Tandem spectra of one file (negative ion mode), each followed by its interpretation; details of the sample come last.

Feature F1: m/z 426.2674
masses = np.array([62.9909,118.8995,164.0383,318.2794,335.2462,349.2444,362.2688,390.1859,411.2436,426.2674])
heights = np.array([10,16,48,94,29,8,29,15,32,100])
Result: Ion C23H40NO4S-, likely [M-H]- of C23H41NO4S; structure open. Likely class: Carboxylic acids and derivatives. Estimated probability 0.96. Retention time: 5.8 min. CE 30.
Assigned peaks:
- m/z 426.2674 C23H40NO4S- precursor
- m/z 411.2436 C22H37NO4S-•
- m/z 362.2688 C22H36NO3- (CH4OS lost)
- m/z 335.2462 C20H33NO3-•
- m/z 318.2794 C21H36NO-
- m/z 164.0383 C5H10NO3S-
- m/z 62.9909 CH3OS-

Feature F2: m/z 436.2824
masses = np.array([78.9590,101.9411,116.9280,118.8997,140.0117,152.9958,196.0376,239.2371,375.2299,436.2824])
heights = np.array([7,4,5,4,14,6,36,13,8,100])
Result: Ion formula C21H43NO6P-; adduct and structure open. Likely class: Glycerophospholipids. Estimated probability 1.00. Retention time: 5.8 min. CE 30.
Assigned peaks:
- m/z 436.2824 C21H43NO6P- precursor
- m/z 375.2299 C19H36O5P- (C2H7NO lost)
- m/z 239.2371 C16H31O-
- m/z 196.0376 C5H11NO5P-
- m/z 152.9958 C3H6O5P-
- m/z 140.0117 C2H7NO4P-
- m/z 78.9590 O3P-

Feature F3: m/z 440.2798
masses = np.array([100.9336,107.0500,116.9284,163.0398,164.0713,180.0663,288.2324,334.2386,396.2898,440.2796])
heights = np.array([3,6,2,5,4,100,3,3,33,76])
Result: Ion formula C27H38NO4-; adduct and structure open. Likely class: Carboxylic acids and derivatives. Estimated probability 1.00. Retention time: 5.8 min. CE 30.
Assigned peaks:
- m/z 440.2796 C27H38NO4- precursor
- m/z 396.2898 C26H38NO2- (CO2 lost)
- m/z 180.0663 C9H10NO3-
- m/z 163.0398 C9H7O3-
- m/z 107.0500 C7H7O-

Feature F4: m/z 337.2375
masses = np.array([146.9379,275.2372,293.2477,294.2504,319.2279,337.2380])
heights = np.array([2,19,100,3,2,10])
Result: Ion C20H33O4-, likely [M-H]- of C20H34O4; structure open. Estimated probability 0.99. Retention time: 5.9 min. CE 30.
Assigned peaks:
- m/z 337.2380 C20H33O4- precursor
- m/z 293.2477 C19H33O2- (CO2 lost)
- m/z 275.2372 C19H31O- (CH2O3 lost)

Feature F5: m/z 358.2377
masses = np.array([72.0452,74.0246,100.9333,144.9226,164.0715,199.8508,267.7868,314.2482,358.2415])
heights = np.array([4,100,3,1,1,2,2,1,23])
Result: Ion formula probably C22H32NO3-. Estimated probability 0.54. Retention time: 5.9 min. CE 30.
Assigned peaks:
- m/z 358.2415 C22H32NO3- precursor
- m/z 74.0246 C2H4NO2-
- m/z 72.0452 C3H6NO-

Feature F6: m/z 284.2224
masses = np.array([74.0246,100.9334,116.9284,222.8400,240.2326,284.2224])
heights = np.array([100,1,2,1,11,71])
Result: [M-H]- of C16H31NO3: Gly-C14:0, CCCCCCCCCCCCCC(=O)NCC(=O)O, or an isomer much like it. Likely class: Carboxylic acids and derivatives. Estimated probability 0.97. Retention time: 5.9 min. CE 30.
Assigned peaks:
- m/z 284.2224 C16H30NO3- precursor
- m/z 240.2326 C15H30NO- (CO2 lost)
- m/z 74.0246 C2H4NO2-
Possible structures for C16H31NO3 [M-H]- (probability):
- 97% Gly-C14:0, CCCCCCCCCCCCCC(=O)NCC(=O)O
- 3% not listed

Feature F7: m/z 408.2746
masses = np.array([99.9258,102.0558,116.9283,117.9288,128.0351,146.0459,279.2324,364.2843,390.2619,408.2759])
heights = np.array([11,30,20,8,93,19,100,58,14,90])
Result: Ion formula C23H38NO5-; adduct and structure open. Likely class: Carboxylic acids and derivatives. Estimated probability 1.00. Retention time: 5.9 min. CE 30.
Assigned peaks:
- m/z 408.2759 C23H38NO5- precursor
- m/z 364.2843 C22H38NO3- (CO2 lost)
- m/z 279.2324 C18H31O2-
- m/z 146.0459 C5H8NO4-
- m/z 128.0351 C5H6NO3-
- m/z 102.0558 C4H8NO2-

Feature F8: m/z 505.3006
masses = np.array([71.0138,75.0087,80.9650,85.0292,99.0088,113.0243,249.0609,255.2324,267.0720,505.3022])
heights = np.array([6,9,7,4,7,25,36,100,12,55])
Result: Ion formula C25H45O10-; adduct and structure open. Estimated probability 0.99. Retention time: 5.9 min. CE 30.
Assigned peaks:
- m/z 505.3022 C25H45O10- precursor
- m/z 267.0720 C9H15O9-
- m/z 255.2324 C16H31O2-
- m/z 249.0609 C9H13O8-
- m/z 113.0243 C5H5O3-
- m/z 99.0088 C4H3O3-
- m/z 85.0292 C4H5O2-
- m/z 75.0087 C2H3O3-
- m/z 71.0138 C3H3O2-

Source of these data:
Source: Mus musculus
MS platform: Thermo Orbitrap Exploris 120
Strain: C57BL/6J
Material: ileal contents
Treatment: sodium fluoride (gavage)
Extract: 80% methanol-water
Time: 8 weeks
Dose: 12 mg/kg
Project: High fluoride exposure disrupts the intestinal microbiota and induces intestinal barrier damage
